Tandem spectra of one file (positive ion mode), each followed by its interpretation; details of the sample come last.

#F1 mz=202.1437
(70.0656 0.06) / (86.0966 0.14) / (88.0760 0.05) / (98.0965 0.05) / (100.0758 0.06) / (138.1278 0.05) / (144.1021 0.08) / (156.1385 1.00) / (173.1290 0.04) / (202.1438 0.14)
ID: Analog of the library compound (CCC(C)C(NCC(O)C(O)CO)C(=O)O); mass difference -34.0055, -H2O2. Ion C10H20NO3+, neutral C10H19NO3. Reads as H2O2 fewer. Treat the relationship as a lead only. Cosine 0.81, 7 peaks. Eluted at 28 s.
Fragment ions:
  202.1438 precursor
  156.1385 C9H18NO+ loss of CH2O2
  144.1021 C7H14NO2+ loss of C3H6O
  138.1278 C9H16N+ loss of CH2O2 + H2O
  98.0965 C6H12N+
  86.0966 C5H12N+
  70.0656 C4H8N+

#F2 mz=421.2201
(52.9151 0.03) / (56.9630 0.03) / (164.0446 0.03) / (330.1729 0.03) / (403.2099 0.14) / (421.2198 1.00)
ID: Composition C21H34NaO7+; not identified further. Eluted at 34 s.
Fragment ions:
  421.2198 precursor
  403.2099 C21H32NaO6+ loss of H2O

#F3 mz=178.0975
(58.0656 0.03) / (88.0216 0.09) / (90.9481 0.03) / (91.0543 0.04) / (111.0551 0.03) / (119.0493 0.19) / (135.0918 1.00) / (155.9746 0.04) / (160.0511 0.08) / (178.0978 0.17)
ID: Composition C9H12N3O+; not identified further. Eluted at 60 s.
Fragment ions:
  178.0978 precursor
  135.0918 C8H11N2+ loss of HNCO
  119.0493 C8H7O+ loss of CH5N3

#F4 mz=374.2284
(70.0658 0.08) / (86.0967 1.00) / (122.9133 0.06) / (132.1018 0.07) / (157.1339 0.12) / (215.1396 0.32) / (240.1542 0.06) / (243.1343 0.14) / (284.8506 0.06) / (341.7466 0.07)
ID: Likely formula C17H31N3O6 ([M+H]+, ion C17H32N3O6+). Eluted at 168 s.
Fragment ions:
  243.1343 C11H19N2O4+
  215.1396 C10H19N2O3+
  157.1339 C8H17N2O+
  132.1018 C6H14NO2+
  86.0967 C5H12N+
  70.0658 C4H8N+

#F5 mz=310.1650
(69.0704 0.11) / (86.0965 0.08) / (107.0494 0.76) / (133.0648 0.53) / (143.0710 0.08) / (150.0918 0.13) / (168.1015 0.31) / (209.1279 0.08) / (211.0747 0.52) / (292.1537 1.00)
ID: Best ion formula, uncertain: C16H24NO5+. Eluted at 151 s.
Fragment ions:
  292.1537 C16H22NO4+ loss of H2O
  211.0747 C14H11O2+ loss of C2H13NO3
  168.1015 C9H14NO2+
  150.0918 C9H12NO+
  143.0710 C7H11O3+
  133.0648 C9H9O+
  107.0494 C7H7O+
  86.0965 C5H12N+
  69.0704 C5H9+

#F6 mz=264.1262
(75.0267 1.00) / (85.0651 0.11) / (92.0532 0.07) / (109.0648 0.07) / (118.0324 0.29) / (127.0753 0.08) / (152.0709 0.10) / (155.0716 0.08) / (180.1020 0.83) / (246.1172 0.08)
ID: Likely formula C11H21NO4S ([M+H]+, ion C11H22NO4S+). Eluted at 157 s.
Fragment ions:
  246.1172 C11H20NO3S+ loss of H2O
  180.1020 C10H14NO2+ loss of CH8O2S
  152.0709 C8H10NO2+
  127.0753 C7H11O2+
  118.0324 C4H8NOS+
  109.0648 C7H9O+
  92.0532 C3H10NS+
  85.0651 C5H9O+
  75.0267 C3H7S+

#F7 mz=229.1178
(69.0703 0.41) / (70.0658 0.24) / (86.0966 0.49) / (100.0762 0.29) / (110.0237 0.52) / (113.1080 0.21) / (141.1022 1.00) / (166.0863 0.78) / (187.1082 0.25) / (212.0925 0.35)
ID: Composition C10H17N2O4+; not identified further. Eluted at 32 s.
Fragment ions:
  212.0925 C10H14NO4+ loss of NH3
  187.1082 C8H15N2O3+ loss of C2H2O
  166.0863 C9H12NO2+ loss of CH5NO2
  141.1022 C7H13N2O+ loss of C3H4O3
  113.1080 C6H13N2+
  110.0237 C5H4NO2+
  100.0762 C5H10NO+
  86.0966 C5H12N+
  70.0658 C4H8N+
  69.0703 C5H9+

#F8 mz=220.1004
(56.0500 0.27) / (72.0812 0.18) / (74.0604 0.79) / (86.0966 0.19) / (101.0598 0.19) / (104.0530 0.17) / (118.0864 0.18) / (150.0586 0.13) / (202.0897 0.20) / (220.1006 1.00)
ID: Likely formula C9H17NO3S ([M+H]+, ion C9H18NO3S+). Class: Carboxylic acids and derivatives. Eluted at 21 s.
Fragment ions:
  220.1006 precursor
  202.0897 C9H16NO2S+ loss of H2O
  150.0586 C5H12NO2S+ loss of C4H6O
  118.0864 C5H12NO2+
  104.0530 C4H10NS+
  101.0598 C5H9O2+
  86.0966 C5H12N+
  74.0604 C3H8NO+
  72.0812 C4H10N+
  56.0500 C3H6N+

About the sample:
Organism: Rattus norvegicus
MS platform: Q Exactive
Preparation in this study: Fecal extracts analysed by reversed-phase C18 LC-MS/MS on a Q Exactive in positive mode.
Setting: chronic disruption of rhythms
Treatment: control diet
Material: feces
Title: ONR Primary - Rat - fecal
Repository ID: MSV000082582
